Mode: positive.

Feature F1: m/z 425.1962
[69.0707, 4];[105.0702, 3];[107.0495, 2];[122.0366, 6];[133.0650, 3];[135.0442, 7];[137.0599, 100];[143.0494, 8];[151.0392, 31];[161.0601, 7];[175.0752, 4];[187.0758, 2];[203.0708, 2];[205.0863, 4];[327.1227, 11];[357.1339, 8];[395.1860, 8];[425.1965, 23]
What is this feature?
Ion formula C25H29O6+; adduct and structure open. Likely class: Furanoid lignans. CE 27.5.
Fragment ions: 425.1965 precursor; 395.1860 C24H27O5+ loss of CH2O; 357.1339 C20H21O6+ loss of C5H8; 327.1227 C19H19O5+ loss of C6H10O; 161.0601 C10H9O2+; 151.0392 C8H7O3+; 143.0494 C10H7O+; 137.0599 C8H9O2+; 135.0442 C8H7O2+; 69.0707 C5H9+

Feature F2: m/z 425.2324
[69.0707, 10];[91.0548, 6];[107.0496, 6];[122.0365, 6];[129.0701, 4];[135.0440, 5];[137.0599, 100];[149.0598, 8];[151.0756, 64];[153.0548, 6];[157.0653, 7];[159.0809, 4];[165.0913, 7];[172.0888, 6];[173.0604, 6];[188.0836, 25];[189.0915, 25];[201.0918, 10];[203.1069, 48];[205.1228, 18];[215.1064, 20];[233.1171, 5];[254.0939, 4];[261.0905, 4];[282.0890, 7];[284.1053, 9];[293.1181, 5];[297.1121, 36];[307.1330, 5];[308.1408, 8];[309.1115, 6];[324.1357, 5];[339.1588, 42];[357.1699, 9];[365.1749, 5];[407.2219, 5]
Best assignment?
Best ion formula, uncertain: C26H33O5+. CE 27.5.
Fragment ions: 407.2219 C26H31O4+ loss of H2O; 365.1749 C23H25O4+ loss of C3H8O; 357.1699 C21H25O5+ loss of C5H8; 339.1588 C21H23O4+ loss of C5H10O; 307.1330 C20H19O3+ loss of C6H14O2; 297.1121 C18H17O4+ loss of C8H16O; 293.1181 C19H17O3+ loss of C7H16O2; 233.1171 C14H17O3+ loss of C12H16O2; 215.1064 C14H15O2+; 205.1228 C13H17O2+; 203.1069 C13H15O2+; 201.0918 C13H13O2+; 189.0915 C12H13O2+; 188.0836 C12H12O2+•; 173.0604 C11H9O2+; 165.0913 C10H13O2+; 159.0809 C11H11O+; 157.0653 C11H9O+; 153.0548 C8H9O3+; 151.0756 C9H11O2+; 149.0598 C9H9O2+; 137.0599 C8H9O2+; 135.0440 C8H7O2+; 129.0701 C10H9+; 107.0496 C7H7O+; 91.0548 C7H7+; 69.0707 C5H9+

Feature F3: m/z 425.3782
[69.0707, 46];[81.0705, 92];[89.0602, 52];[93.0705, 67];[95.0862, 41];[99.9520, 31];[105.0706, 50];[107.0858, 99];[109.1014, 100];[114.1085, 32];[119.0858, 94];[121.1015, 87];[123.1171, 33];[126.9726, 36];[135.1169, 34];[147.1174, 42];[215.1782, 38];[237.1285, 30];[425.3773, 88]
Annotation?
Ion formula C30H49O+; adduct and structure open. CE 27.5.
Fragment ions: 425.3773 precursor; 147.1174 C11H15+; 135.1169 C10H15+; 123.1171 C9H15+; 121.1015 C9H13+; 119.0858 C9H11+; 109.1014 C8H13+; 107.0858 C8H11+; 105.0706 C8H9+; 95.0862 C7H11+; 93.0705 C7H9+; 81.0705 C6H9+; 69.0707 C5H9+

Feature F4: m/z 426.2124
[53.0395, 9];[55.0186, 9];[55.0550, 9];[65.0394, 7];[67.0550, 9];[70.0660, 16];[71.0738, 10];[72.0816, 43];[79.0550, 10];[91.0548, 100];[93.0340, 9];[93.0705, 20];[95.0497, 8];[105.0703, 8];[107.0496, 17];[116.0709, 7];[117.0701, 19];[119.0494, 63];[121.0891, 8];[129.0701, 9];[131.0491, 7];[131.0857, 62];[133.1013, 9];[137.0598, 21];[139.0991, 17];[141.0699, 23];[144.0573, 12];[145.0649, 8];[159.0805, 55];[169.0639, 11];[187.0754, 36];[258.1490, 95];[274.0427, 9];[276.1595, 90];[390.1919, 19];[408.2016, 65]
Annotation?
C21H32NO8+; most likely C21H31NO8 as [M+H]+. No structure assigned. CE 27.5.
Fragment ions: 408.2016 C21H30NO7+ loss of H2O; 390.1919 C21H28NO6+ loss of 2 H2O; 276.1595 C16H22NO3+ loss of C5H10O5; 258.1490 C16H20NO2+ loss of C5H12O6; 187.0754 C12H11O2+; 159.0805 C11H11O+; 145.0649 C10H9O+; 144.0573 C10H8O+•; 141.0699 C11H9+; 137.0598 C8H9O2+; 133.1013 C10H13+; 131.0857 C10H11+; 131.0491 C9H7O+; 129.0701 C10H9+; 119.0494 C8H7O+; 117.0701 C9H9+; 116.0709 C5H10NO2+; 107.0496 C7H7O+; 105.0703 C8H9+; 95.0497 C6H7O+; 93.0705 C7H9+; 93.0340 C6H5O+; 91.0548 C7H7+; 79.0550 C6H7+; 72.0816 C4H10N+; 70.0660 C4H8N+; 67.0550 C5H7+; 65.0394 C5H5+; 55.0550 C4H7+; 55.0186 C3H3O+; 53.0395 C4H5+

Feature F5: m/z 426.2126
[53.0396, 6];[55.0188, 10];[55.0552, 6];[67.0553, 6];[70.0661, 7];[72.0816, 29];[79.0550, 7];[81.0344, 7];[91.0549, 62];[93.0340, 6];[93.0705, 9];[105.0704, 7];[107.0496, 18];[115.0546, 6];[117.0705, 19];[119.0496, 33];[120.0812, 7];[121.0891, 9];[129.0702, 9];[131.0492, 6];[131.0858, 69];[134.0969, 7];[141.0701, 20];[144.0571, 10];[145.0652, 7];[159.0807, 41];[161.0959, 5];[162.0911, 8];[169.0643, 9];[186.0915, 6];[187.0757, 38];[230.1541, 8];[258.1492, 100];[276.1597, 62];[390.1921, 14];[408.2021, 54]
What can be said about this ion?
C21H32NO8+; most likely C21H31NO8 as [M+H]+. No structure assigned. CE 27.5.
Fragment ions: 408.2021 C21H30NO7+ loss of H2O; 390.1921 C21H28NO6+ loss of 2 H2O; 276.1597 C16H22NO3+ loss of C5H10O5; 258.1492 C16H20NO2+ loss of C5H12O6; 230.1541 C15H20NO+ loss of C6H12O7; 187.0757 C12H11O2+; 186.0915 C12H12NO+; 169.0643 C12H9O+; 162.0911 C10H12NO+; 161.0959 C11H13O+; 159.0807 C11H11O+; 145.0652 C10H9O+; 144.0571 C10H8O+•; 141.0701 C11H9+; 134.0969 C9H12N+; 131.0858 C10H11+; 131.0492 C9H7O+; 129.0702 C10H9+; 120.0812 C8H10N+; 119.0496 C8H7O+; 117.0705 C9H9+; 115.0546 C9H7+; 107.0496 C7H7O+; 105.0704 C8H9+; 93.0705 C7H9+; 93.0340 C6H5O+; 91.0549 C7H7+; 81.0344 C5H5O+; 79.0550 C6H7+; 72.0816 C4H10N+; 70.0661 C4H8N+; 67.0553 C5H7+; 55.0552 C4H7+; 55.0188 C3H3O+; 53.0396 C4H5+

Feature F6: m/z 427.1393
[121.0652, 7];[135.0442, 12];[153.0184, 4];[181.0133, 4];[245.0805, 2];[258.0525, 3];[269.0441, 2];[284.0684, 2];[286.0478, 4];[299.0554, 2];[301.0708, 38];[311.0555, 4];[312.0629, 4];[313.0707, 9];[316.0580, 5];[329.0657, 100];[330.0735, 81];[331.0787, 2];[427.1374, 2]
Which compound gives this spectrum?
C23H23O8+; most likely C23H22O8 as [M+H]+. No structure assigned. CE 27.5.
Fragment ions: 427.1374 precursor; 330.0735 C17H14O7+•; 329.0657 C17H13O7+ loss of C6H10O; 313.0707 C17H13O6+ loss of C6H10O2; 301.0708 C16H13O6+ loss of C7H10O2; 153.0184 C7H5O4+; 135.0442 C8H7O2+; 121.0652 C8H9O+

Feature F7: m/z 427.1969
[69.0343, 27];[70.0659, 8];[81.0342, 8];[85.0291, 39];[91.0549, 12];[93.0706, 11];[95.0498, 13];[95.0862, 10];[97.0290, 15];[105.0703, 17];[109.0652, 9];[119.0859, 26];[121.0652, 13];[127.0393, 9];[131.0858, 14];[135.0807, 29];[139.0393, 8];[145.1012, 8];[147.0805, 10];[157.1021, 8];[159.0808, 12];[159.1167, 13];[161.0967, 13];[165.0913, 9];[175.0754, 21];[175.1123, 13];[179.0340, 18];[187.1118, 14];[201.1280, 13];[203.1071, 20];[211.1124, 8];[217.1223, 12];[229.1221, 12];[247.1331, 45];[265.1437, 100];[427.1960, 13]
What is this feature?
Ion formula C21H31O9+; adduct and structure open. CE 27.5.
Fragment ions: 427.1960 precursor; 265.1437 C15H21O4+ loss of C6H10O5; 247.1331 C15H19O3+ loss of C6H12O6; 229.1221 C15H17O2+ loss of C6H14O7; 217.1223 C14H17O2+; 211.1124 C15H15O+; 203.1071 C13H15O2+; 201.1280 C14H17O+; 187.1118 C13H15O+; 179.0340 C9H7O4+; 175.1123 C12H15O+; 175.0754 C11H11O2+; 165.0913 C10H13O2+; 161.0967 C11H13O+; 159.1167 C12H15+; 159.0808 C11H11O+; 157.1021 C12H13+; 147.0805 C10H11O+; 145.1012 C11H13+; 139.0393 C7H7O3+; 135.0807 C9H11O+; 131.0858 C10H11+; 127.0393 C6H7O3+; 121.0652 C8H9O+; 119.0859 C9H11+; 109.0652 C7H9O+; 105.0703 C8H9+; 97.0290 C5H5O2+; 95.0862 C7H11+; 95.0498 C6H7O+; 93.0706 C7H9+; 91.0549 C7H7+; 85.0291 C4H5O2+; 81.0342 C5H5O+; 69.0343 C4H5O+

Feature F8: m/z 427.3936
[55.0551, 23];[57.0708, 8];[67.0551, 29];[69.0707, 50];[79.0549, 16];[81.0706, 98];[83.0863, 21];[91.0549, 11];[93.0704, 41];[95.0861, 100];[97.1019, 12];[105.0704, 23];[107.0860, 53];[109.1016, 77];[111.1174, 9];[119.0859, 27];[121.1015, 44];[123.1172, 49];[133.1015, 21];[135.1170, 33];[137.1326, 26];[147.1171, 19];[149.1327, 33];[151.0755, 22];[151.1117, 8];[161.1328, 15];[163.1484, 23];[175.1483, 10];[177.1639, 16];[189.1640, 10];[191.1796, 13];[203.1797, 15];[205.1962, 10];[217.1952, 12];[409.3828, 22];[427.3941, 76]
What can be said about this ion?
C30H51O+; most likely C30H50O as [M+H]+. No structure assigned. CE 27.5.
Fragment ions: 427.3941 precursor; 409.3828 C30H49+ loss of H2O; 217.1952 C16H25+; 205.1962 C15H25+; 203.1797 C15H23+; 191.1796 C14H23+; 189.1640 C14H21+; 177.1639 C13H21+; 175.1483 C13H19+; 163.1484 C12H19+; 161.1328 C12H17+; 151.1117 C10H15O+; 149.1327 C11H17+; 147.1171 C11H15+; 137.1326 C10H17+; 135.1170 C10H15+; 133.1015 C10H13+; 123.1172 C9H15+; 121.1015 C9H13+; 119.0859 C9H11+; 111.1174 C8H15+; 109.1016 C8H13+; 107.0860 C8H11+; 105.0704 C8H9+; 97.1019 C7H13+; 95.0861 C7H11+; 93.0704 C7H9+; 91.0549 C7H7+; 83.0863 C6H11+; 81.0706 C6H9+; 79.0549 C6H7+; 69.0707 C5H9+; 67.0551 C5H7+; 57.0708 C4H9+; 55.0551 C4H7+
Structure candidates for C30H50O [M+H]+, most likely first: Friedelin, CC1C(=O)CCC2C1(C)CCC1C2(C)CCC2(C)C3CC(C)(C)CCC3(C)CCC12C, p=0.48; Germanicol, CC1(C)C=C2C3CCC4C5(C)CCC(O)C(C)(C)C5CCC4(C)C3(C)CCC2(C)CC1, p=0.08; CC1C(=O)CCC2C1(C)CCC1(C)C3(C)CCC4(C)CCC(C)(C)CC4C3CCC21C, p=0.05; CC1CC(C)(C)CC2C1CCC1(C)C3CCC4(C)C(C)C(=O)CCC4C3(C)CCC21C, p=0.03; something else, p=0.36

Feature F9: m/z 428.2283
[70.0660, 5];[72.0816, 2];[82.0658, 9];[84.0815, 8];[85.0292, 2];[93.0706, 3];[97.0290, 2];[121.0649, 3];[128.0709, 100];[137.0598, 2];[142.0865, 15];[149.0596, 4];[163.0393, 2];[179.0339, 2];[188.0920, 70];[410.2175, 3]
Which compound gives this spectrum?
Formula only (level 4): ion C21H34NO8+; adduct uncertain. CE 27.5.
Fragment ions: 188.0920 C8H14NO4+; 142.0865 C7H12NO2+; 128.0709 C6H10NO2+; 84.0815 C5H10N+; 82.0658 C5H8N+; 70.0660 C4H8N+

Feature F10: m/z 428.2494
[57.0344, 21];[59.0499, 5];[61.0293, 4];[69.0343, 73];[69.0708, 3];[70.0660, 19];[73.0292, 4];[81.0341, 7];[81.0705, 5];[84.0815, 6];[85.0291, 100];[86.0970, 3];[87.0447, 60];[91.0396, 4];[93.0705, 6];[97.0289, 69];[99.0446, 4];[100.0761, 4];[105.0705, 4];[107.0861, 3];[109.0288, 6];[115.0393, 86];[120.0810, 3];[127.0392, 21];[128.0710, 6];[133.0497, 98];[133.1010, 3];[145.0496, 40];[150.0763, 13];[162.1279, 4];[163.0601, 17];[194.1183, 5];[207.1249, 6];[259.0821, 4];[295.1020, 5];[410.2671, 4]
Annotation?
C18H38NO10+; most likely C18H34O10 as [M+NH4]+. No structure assigned. CE 27.5.
Fragment ions: 194.1183 C11H16NO2+; 163.0601 C6H11O5+; 162.1279 C11H16N+; 150.0763 C5H12NO4+; 145.0496 C6H9O4+; 133.0497 C5H9O4+; 127.0392 C6H7O3+; 115.0393 C5H7O3+; 109.0288 C6H5O2+; 99.0446 C5H7O2+; 97.0289 C5H5O2+; 93.0705 C7H9+; 91.0396 C3H7O3+; 87.0447 C4H7O2+; 85.0291 C4H5O2+; 81.0705 C6H9+; 81.0341 C5H5O+; 73.0292 C3H5O2+; 69.0343 C4H5O+; 59.0499 C3H7O+; 57.0344 C3H5O+

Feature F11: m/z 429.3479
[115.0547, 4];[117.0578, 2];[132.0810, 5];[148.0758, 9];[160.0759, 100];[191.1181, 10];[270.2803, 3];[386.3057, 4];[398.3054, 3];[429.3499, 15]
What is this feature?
C27H45N2O2+; most likely C27H44N2O2 as [M+H]+. No structure assigned. Likely class: Indoles and derivatives. CE 27.5.
Fragment ions: 429.3499 precursor; 386.3057 C25H40NO2+ loss of C2H5N; 191.1181 C11H15N2O+; 160.0759 C10H10NO+; 148.0758 C9H10NO+; 132.0810 C9H10N+
Structure candidates for C27H44N2O2 [M+H]+, most likely first: CCCCCCCCCCCCCCCC(=O)N(C)CCc1c[nH]c2ccc(O)cc12 (in silico), p=0.12; N-[2-(5-hydroxy-1H-indol-3-yl)ethyl]heptadecanamide, CCCCCCCCCCCCCCCCC(=O)NCCc1c[nH]c2ccc(O)cc12 (in silico), p=0.10; something else, p=0.78

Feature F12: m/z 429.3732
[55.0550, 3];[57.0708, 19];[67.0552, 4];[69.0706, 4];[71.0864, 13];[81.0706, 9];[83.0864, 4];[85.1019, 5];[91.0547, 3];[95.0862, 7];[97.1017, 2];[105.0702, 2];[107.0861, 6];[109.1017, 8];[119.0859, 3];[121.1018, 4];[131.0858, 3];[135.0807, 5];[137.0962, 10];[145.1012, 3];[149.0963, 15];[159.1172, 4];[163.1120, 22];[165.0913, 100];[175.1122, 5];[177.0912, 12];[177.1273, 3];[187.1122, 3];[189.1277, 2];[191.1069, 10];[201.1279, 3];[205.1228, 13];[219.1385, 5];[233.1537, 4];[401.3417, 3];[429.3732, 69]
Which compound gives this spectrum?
Ion formula C29H49O2+; adduct and structure open. Likely class: Prenol lipids. CE 27.5.
Fragment ions: 429.3732 precursor; 219.1385 C14H19O2+; 205.1228 C13H17O2+; 191.1069 C12H15O2+; 177.0912 C11H13O2+; 175.1122 C12H15O+; 165.0913 C10H13O2+; 163.1120 C11H15O+; 149.0963 C10H13O+; 137.0962 C9H13O+; 135.0807 C9H11O+; 121.1018 C9H13+; 109.1017 C8H13+; 107.0861 C8H11+; 95.0862 C7H11+; 85.1019 C6H13+; 81.0706 C6H9+; 71.0864 C5H11+; 69.0706 C5H9+; 67.0552 C5H7+; 57.0708 C4H9+

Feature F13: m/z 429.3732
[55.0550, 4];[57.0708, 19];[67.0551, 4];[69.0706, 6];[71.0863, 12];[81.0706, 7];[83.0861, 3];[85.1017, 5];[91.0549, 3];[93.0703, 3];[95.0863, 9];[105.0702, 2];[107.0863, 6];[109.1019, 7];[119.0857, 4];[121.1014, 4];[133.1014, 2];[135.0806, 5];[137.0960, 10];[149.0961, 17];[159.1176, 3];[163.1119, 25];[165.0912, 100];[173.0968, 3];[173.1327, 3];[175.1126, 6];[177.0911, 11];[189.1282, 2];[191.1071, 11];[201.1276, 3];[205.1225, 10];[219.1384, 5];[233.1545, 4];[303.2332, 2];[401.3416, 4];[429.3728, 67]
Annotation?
Ion formula C29H49O2+; adduct and structure open. CE 27.5.
Fragment ions: 429.3728 precursor; 401.3416 C27H45O2+ loss of C2H4; 219.1384 C14H19O2+; 205.1225 C13H17O2+; 191.1071 C12H15O2+; 177.0911 C11H13O2+; 175.1126 C12H15O+; 165.0912 C10H13O2+; 163.1119 C11H15O+; 149.0961 C10H13O+; 137.0960 C9H13O+; 135.0806 C9H11O+; 119.0857 C9H11+; 109.1019 C8H13+; 107.0863 C8H11+; 95.0863 C7H11+; 85.1017 C6H13+; 81.0706 C6H9+; 71.0863 C5H11+; 69.0706 C5H9+; 67.0551 C5H7+; 57.0708 C4H9+
Structure candidates, most likely first: Cc1c(C)c2c(c(C)c1O)C=CC(C)(CCCC(C)CCCC(C)CCCC(C)C)O2 as [M+H]+, p=0.12; Tocopherylquinone, CC1=C(C)C(=O)C(CCC(C)(O)CCCC(C)CCCC(C)CCCC(C)C)=C(C)C1=O as [M+H-H2O]+, p=0.09; Cc1c(C)c2c(c(C)c1O)CCC(C)(CCCC(C)CCCC(C)CCCC(C)(C)O)O2 as [M+H-H2O]+, p=0.04; 13-hydroxy-alpha-tocopherol, Cc1c(C)c2c(c(C)c1O)CCC(C)(CCCC(C)CCCC(C)CCCC(C)CO)O2 as [M+H-H2O]+, p=0.03; something else, p=0.72

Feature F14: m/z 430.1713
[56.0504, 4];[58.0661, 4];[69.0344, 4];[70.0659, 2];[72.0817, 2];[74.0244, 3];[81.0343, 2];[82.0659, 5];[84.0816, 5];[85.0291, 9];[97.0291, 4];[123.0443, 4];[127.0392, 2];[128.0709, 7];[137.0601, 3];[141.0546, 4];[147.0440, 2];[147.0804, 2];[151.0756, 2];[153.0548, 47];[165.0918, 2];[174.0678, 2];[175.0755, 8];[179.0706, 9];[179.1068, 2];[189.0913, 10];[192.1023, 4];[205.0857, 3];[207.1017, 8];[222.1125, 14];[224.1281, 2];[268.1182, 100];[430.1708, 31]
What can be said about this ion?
Ion formula C19H28NO10+; adduct and structure open. CE 27.5.
Fragment ions: 430.1708 precursor; 268.1182 C13H18NO5+ loss of C6H10O5; 222.1125 C12H16NO3+; 207.1017 C12H15O3+; 192.1023 C11H14NO2+; 189.0913 C12H13O2+; 179.0706 C10H11O3+; 175.0755 C11H11O2+; 153.0548 C8H9O3+; 141.0546 C7H9O3+; 128.0709 C6H10NO2+; 85.0291 C4H5O2+; 84.0816 C5H10N+; 82.0659 C5H8N+; 58.0661 C3H8N+

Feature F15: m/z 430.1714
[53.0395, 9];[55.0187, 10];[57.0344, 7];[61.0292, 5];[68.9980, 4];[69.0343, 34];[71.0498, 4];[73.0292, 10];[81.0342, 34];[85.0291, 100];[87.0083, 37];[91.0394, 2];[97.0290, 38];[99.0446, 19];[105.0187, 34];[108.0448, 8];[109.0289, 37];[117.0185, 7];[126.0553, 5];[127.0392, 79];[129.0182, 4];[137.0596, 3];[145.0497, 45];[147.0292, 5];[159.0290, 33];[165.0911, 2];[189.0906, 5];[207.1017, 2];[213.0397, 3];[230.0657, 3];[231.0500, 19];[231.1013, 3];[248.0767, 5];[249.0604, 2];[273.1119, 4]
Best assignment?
C19H28NO10+; most likely C19H24O10 as [M+NH4]+. No structure assigned. CE 27.5.
Fragment ions: 248.0767 C9H14NO7+ loss of C10H14O3; 231.0500 C9H11O7+ loss of C10H17NO3; 189.0906 C12H13O2+; 159.0290 C6H7O5+; 147.0292 C5H7O5+; 145.0497 C6H9O4+; 129.0182 C5H5O4+; 127.0392 C6H7O3+; 117.0185 C4H5O4+; 109.0289 C6H5O2+; 105.0187 C3H5O4+; 99.0446 C5H7O2+; 97.0290 C5H5O2+; 87.0083 C3H3O3+; 85.0291 C4H5O2+; 81.0342 C5H5O+; 73.0292 C3H5O2+; 69.0343 C4H5O+; 68.9980 C3HO2+; 61.0292 C2H5O2+; 57.0344 C3H5O+; 55.0187 C3H3O+; 53.0395 C4H5+
Structure candidates for C19H24O10 [M+NH4]+, most likely first: C=CCc1ccc(OC2OC(COC(=O)CC(=O)O)C(O)C(O)C2O)c(OC)c1, p=0.26; something else, p=0.74

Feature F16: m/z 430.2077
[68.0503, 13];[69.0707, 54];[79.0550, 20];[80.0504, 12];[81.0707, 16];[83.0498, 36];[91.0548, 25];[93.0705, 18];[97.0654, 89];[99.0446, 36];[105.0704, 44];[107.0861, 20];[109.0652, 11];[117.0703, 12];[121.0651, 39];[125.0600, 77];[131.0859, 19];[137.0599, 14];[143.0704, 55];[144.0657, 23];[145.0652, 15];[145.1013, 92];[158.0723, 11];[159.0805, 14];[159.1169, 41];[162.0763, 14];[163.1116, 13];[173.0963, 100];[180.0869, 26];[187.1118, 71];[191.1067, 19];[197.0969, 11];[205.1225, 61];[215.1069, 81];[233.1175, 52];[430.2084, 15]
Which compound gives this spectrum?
Ion formula C20H32NO9+; adduct and structure open. CE 27.5.
Fragment ions: 430.2084 precursor; 233.1175 C14H17O3+ loss of C6H15NO6; 215.1069 C14H15O2+; 205.1225 C13H17O2+; 197.0969 C14H13O+; 191.1067 C12H15O2+; 187.1118 C13H15O+; 180.0869 C6H14NO5+; 173.0963 C12H13O+; 163.1116 C11H15O+; 162.0763 C6H12NO4+; 159.1169 C12H15+; 159.0805 C11H11O+; 158.0723 C11H10O+•; 145.1013 C11H13+; 145.0652 C10H9O+; 143.0704 C7H11O3+; 137.0599 C8H9O2+; 131.0859 C10H11+; 125.0600 C7H9O2+; 121.0651 C8H9O+; 117.0703 C9H9+; 109.0652 C7H9O+; 107.0861 C8H11+; 105.0704 C8H9+; 99.0446 C5H7O2+; 97.0654 C6H9O+; 93.0705 C7H9+; 91.0548 C7H7+; 83.0498 C5H7O+; 81.0707 C6H9+; 79.0550 C6H7+; 69.0707 C5H9+

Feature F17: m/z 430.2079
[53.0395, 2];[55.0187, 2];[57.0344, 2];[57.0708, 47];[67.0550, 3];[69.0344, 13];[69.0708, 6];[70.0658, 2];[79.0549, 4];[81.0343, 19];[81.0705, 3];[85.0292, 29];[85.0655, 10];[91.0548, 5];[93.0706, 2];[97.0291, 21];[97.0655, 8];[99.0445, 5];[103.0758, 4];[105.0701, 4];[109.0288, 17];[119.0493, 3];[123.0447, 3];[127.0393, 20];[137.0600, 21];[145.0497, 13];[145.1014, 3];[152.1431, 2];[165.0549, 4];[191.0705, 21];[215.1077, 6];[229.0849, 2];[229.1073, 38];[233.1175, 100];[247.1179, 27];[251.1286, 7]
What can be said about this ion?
C20H32NO9+; most likely C20H28O9 as [M+NH4]+. No structure assigned. CE 27.5.
Fragment ions: 251.1286 C14H19O4+ loss of C6H13NO5; 247.1179 C11H19O6+ loss of C9H13NO3; 233.1175 C14H17O3+ loss of C6H15NO6; 229.1073 C11H17O5+; 215.1077 C14H15O2+; 191.0705 C11H11O3+; 165.0549 C9H9O3+; 145.0497 C6H9O4+; 137.0600 C8H9O2+; 127.0393 C6H7O3+; 109.0288 C6H5O2+; 99.0445 C5H7O2+; 97.0655 C6H9O+; 97.0291 C5H5O2+; 91.0548 C7H7+; 85.0655 C5H9O+; 85.0292 C4H5O2+; 81.0343 C5H5O+; 69.0708 C5H9+; 69.0344 C4H5O+; 57.0708 C4H9+

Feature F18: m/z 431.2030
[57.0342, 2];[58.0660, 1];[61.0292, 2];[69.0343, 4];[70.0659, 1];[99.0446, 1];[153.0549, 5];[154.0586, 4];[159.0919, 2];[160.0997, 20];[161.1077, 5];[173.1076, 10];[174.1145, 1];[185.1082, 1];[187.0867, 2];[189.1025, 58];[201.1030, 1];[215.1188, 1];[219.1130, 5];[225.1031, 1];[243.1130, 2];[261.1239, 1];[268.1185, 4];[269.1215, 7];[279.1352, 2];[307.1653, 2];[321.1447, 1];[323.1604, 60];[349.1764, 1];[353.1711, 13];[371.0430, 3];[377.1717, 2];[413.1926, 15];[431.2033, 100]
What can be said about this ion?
Best ion formula, uncertain: C19H31N2O9+. CE 27.5.
Fragment ions: 431.2033 precursor; 413.1926 C19H29N2O8+ loss of H2O; 353.1711 C17H25N2O6+ loss of C2H6O3; 323.1604 C16H23N2O5+ loss of C3H8O4; 268.1185 C13H18NO5+ loss of C6H13NO4; 219.1130 C12H15N2O2+; 189.1025 C11H13N2O+; 187.0867 C11H11N2O+; 173.1076 C11H13N2+; 161.1077 C10H13N2+; 160.0997 C10H12N2+•; 153.0549 C8H9O3+; 69.0343 C4H5O+

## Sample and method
Source given for the study: Zanthoxylum armatum
Mass spectrometer: Q Exactive
Dataset: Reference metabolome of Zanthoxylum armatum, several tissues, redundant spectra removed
